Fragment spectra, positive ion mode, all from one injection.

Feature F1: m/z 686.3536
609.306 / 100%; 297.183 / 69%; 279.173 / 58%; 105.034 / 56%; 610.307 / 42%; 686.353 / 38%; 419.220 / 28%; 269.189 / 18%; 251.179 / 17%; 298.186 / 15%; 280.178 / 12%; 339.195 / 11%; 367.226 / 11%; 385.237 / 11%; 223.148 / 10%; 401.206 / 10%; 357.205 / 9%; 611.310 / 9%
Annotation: Ion formula C37H52NO11+; adduct and structure open. RT 543 s.
Fragment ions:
686.353 precursor
609.306 C35H45O9+ (C2H7NO2 lost)
419.220 C27H31O4+
401.206 C27H29O3+
385.237 C24H33O4+
367.226 C24H31O3+
357.205 C22H29O4+
339.195 C22H27O3+
297.183 C20H25O2+
279.173 C20H23O+
269.189 C19H25O+
251.179 C19H23+
223.148 C17H19+
105.034 C7H5O+

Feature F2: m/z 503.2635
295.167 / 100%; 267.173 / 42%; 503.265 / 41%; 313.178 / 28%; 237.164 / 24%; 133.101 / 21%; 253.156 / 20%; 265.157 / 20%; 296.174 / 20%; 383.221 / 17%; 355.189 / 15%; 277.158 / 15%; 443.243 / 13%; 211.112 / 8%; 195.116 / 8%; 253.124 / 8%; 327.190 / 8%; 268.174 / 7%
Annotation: Ion formula C28H39O8+; adduct and structure open. Class: Prenol lipids. RT 538 s.
Fragment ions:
503.265 precursor
443.243 C26H35O6+ (C2H4O2 lost)
383.221 C24H31O4+ (C4H8O4 lost)
355.189 C22H27O4+ (C6H12O4 lost)
313.178 C20H25O3+ (C8H14O5 lost)
295.167 C20H23O2+
277.158 C20H21O+
267.173 C19H23O+
265.157 C19H21O+
253.156 C18H21O+
253.124 C17H17O2+
237.164 C18H21+
211.112 C15H15O+
195.116 C15H15+
133.101 C10H13+

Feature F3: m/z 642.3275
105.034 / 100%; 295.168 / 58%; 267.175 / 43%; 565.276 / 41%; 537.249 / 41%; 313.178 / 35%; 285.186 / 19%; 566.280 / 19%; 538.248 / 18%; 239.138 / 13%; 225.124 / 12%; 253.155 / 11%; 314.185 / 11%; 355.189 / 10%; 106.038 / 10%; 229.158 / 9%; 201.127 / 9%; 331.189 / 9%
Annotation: C35H48NO10+; most likely C35H44O10 as [M+NH4]+. No structure assigned. RT 568 s.
Fragment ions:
565.276 C33H41O8+ (C2H7NO2 lost)
538.248 C30H36NO8+ (C5H12O2 lost)
537.249 C31H37O8+ (C4H11NO2 lost)
355.189 C22H27O4+
331.189 C20H27O4+
313.178 C20H25O3+
295.168 C20H23O2+
285.186 C19H25O2+
267.175 C19H23O+
253.155 C18H21O+
229.158 C16H21O+
201.127 C14H17O+
105.034 C7H5O+

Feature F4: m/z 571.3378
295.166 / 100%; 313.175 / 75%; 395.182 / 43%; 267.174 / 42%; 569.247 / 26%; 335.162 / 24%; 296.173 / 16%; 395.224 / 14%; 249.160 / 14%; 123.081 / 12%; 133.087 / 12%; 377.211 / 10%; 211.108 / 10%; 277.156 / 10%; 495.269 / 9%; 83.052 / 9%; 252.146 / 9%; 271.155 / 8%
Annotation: Unknown. RT 546 s.

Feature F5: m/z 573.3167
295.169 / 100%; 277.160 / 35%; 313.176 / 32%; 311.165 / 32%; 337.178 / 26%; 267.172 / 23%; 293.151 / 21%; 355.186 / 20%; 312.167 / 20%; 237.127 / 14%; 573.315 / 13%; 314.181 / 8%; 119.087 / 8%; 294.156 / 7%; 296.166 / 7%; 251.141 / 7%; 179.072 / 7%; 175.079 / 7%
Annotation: Ion formula C31H45N2O8+; adduct and structure open. Another ion of the same compound would help confirm this. RT 522 s.
Fragment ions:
573.315 precursor
311.165 C20H23O3+
296.166 C19H22NO2+
295.169 C20H23O2+
277.160 C20H21O+
237.127 C17H17O+
119.087 C9H11+

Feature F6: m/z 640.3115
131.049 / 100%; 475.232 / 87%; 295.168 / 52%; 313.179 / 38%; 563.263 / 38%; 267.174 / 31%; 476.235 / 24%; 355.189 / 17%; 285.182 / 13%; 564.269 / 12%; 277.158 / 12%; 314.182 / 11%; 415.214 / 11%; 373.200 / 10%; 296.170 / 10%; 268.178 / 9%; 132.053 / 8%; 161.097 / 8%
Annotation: C35H46NO10+; most likely C35H42O10 as [M+NH4]+. No structure assigned. RT 536 s.
Fragment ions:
563.263 C33H39O8+ (C2H7NO2 lost)
475.232 C26H35O8+ (C9H11NO2 lost)
373.200 C22H29O5+
355.189 C22H27O4+
313.179 C20H25O3+
295.168 C20H23O2+
285.182 C19H25O2+
277.158 C20H21O+
267.174 C19H23O+
161.097 C11H13O+
131.049 C9H7O+

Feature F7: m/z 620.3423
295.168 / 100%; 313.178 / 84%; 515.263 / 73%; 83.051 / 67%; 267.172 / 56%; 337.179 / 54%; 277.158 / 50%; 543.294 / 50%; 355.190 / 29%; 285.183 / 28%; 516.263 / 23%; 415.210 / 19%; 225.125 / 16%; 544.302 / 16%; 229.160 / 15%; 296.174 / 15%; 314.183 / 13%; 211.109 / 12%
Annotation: Ion formula C33H50NO10+; adduct and structure open. Class: Prenol lipids. RT 559 s.
Fragment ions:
543.294 C31H43O8+ (C2H7NO2 lost)
516.263 C28H38NO8+ (C5H12O2 lost)
515.263 C29H39O8+ (C4H11NO2 lost)
415.210 C24H31O6+
355.190 C22H27O4+
337.179 C22H25O3+
313.178 C20H25O3+
295.168 C20H23O2+
285.183 C19H25O2+
277.158 C20H21O+
267.172 C19H23O+
229.160 C16H21O+
225.125 C16H17O+
83.051 C5H7O+

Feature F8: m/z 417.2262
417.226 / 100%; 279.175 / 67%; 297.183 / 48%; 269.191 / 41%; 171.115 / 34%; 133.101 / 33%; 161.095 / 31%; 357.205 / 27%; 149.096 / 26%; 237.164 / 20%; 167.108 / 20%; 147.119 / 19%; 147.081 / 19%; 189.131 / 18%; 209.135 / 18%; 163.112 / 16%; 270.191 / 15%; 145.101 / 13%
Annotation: Ion formula C24H33O6+; adduct and structure open. RT 535 s.
Fragment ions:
417.226 precursor
357.205 C22H29O4+ (C2H4O2 lost)
297.183 C20H25O2+ (C4H8O4 lost)
279.175 C20H23O+ (C4H10O5 lost)
269.191 C19H25O+ (C5H8O5 lost)
237.164 C18H21+ (C6H12O6 lost)
209.135 C9H21O5+
171.115 C13H15+
167.108 C10H15O2+
163.112 C11H15O+
161.095 C11H13O+
149.096 C10H13O+
147.081 C10H11O+
145.101 C11H13+
133.101 C10H13+

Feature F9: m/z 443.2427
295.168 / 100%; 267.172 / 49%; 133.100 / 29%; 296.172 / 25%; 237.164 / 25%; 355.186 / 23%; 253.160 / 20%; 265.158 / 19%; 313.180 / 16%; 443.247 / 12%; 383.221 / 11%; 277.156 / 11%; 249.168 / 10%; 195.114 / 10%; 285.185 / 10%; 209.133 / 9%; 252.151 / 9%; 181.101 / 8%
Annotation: Ion formula C26H35O6+; adduct and structure open. RT 540 s.
Fragment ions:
443.247 precursor
383.221 C24H31O4+ (C2H4O2 lost)
355.186 C22H27O4+ (C4H8O2 lost)
313.180 C20H25O3+ (C6H10O3 lost)
295.168 C20H23O2+ (C6H12O4 lost)
285.185 C19H25O2+ (C7H10O4 lost)
277.156 C20H21O+ (C6H14O5 lost)
267.172 C19H23O+ (C7H12O5 lost)
265.158 C19H21O+ (C7H14O5 lost)
253.160 C18H21O+ (C8H14O5 lost)
249.168 C12H25O5+ (C14H10O lost)
237.164 C18H21+
209.133 C16H17+
181.101 C14H13+
133.100 C10H13+

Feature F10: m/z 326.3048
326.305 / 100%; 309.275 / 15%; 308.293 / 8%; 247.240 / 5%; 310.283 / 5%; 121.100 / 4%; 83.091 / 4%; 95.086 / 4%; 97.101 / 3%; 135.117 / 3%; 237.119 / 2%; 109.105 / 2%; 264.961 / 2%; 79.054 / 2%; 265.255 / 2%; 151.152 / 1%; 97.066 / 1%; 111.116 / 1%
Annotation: Ion formula C20H40NO2+; adduct and structure open. RT 567 s.
Fragment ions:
326.305 precursor
309.275 C20H37O2+ (NH3 lost)
308.293 C20H38NO+ (H2O lost)
265.255 C18H33O+ (C2H7NO lost)
247.240 C18H31+ (C2H9NO2 lost)
135.117 C10H15+ (C10H25NO2 lost)
121.100 C9H13+
111.116 C8H15+
97.101 C7H13+
97.066 C6H9O+
95.086 C7H11+
79.054 C6H7+

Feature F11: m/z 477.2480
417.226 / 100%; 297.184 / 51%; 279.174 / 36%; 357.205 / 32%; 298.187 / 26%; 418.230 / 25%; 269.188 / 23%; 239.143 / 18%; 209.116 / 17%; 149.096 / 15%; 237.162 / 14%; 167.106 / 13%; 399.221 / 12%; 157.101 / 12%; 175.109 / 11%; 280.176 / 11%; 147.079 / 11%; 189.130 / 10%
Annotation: C26H37O8+; most likely C26H36O8 as [M+H]+. No structure assigned. Class: Prenol lipids. RT 529 s.
Fragment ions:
417.226 C24H33O6+ (C2H4O2 lost)
357.205 C22H29O4+ (C4H8O4 lost)
297.184 C20H25O2+ (C6H12O6 lost)
279.174 C20H23O+ (C6H14O7 lost)
269.188 C19H25O+
239.143 C17H19O+
237.162 C18H21+
209.116 C12H17O3+
175.109 C12H15O+
167.106 C10H15O2+
157.101 C12H13+
149.096 C10H13O+
147.079 C10H11O+

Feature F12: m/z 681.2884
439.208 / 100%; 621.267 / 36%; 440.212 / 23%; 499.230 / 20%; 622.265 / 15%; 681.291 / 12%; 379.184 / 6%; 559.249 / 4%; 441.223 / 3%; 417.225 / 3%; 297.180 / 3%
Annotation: C35H46NaO12+; most likely C35H46O12 as [M+Na]+. No structure assigned. RT 533 s.
Fragment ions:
681.291 precursor
379.184 C22H28NaO4+
Structure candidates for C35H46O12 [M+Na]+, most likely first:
CC(=O)OC1CC(C)(O)CC2C1(OC(C)=O)CC1(C)C(OC(C)=O)C3C(OC(=O)c4ccccc4)C(C)CC3(O)C(OC(C)=O)C21C: 0.07
CC(=O)OC1C2C(OC(=O)c3ccccc3)C(C)CC2(O)C(OC(C)=O)C2(C)C3CC(C)(OC(C)=O)CC(O)C3(OC(C)=O)CC12C: 0.04
none of these: 0.89

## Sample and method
Acquired on: Maxis II q-TOF
Study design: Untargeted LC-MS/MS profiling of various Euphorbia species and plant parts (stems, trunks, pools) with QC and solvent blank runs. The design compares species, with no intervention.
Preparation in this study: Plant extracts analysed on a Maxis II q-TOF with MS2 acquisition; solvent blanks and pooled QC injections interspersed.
Run type: pooled QC
Title: Various plant parts
Tags: Euphorbia, LC-MS
